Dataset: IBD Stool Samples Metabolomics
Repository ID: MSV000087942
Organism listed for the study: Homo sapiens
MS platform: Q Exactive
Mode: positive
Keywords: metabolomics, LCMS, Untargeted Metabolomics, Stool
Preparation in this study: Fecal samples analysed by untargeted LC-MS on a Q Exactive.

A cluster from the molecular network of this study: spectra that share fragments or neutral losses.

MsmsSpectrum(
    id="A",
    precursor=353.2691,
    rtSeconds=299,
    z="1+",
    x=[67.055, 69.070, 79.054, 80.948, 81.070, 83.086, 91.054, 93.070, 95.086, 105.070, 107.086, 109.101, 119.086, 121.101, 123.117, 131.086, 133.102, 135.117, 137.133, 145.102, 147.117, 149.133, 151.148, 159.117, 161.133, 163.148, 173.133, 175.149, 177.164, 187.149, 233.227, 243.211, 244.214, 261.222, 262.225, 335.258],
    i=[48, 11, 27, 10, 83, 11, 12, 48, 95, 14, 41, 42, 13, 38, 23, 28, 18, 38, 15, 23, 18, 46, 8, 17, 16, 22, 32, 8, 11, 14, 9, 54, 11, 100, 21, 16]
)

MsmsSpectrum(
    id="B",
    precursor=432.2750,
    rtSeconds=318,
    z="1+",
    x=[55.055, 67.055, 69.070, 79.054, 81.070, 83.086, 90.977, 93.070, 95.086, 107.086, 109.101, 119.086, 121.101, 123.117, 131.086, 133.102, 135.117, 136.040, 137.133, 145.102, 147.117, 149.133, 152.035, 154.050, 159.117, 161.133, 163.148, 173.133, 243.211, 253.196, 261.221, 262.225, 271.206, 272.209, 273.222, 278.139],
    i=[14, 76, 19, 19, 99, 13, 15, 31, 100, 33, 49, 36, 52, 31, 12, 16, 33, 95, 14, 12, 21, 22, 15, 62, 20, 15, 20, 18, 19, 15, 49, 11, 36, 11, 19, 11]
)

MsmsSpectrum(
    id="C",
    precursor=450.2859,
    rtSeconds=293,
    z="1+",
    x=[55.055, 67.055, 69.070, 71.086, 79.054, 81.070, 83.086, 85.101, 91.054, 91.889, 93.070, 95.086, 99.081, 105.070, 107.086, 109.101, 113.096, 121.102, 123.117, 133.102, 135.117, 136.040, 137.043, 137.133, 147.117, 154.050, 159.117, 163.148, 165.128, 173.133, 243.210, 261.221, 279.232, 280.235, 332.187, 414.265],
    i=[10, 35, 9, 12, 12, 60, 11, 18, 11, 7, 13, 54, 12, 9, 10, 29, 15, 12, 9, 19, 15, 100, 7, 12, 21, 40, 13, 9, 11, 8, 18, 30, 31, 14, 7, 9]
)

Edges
A to B: +79.006, +C4HNO
B to C: +18.011, +H2O

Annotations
A: [M+H]+ of MG 18:3, C21H36O4. Estimated probability 0.93.
B: The ion is C25H38NO5+. Estimated probability 1.00.
C: The ion is C25H40NO6+. Estimated probability 1.00.
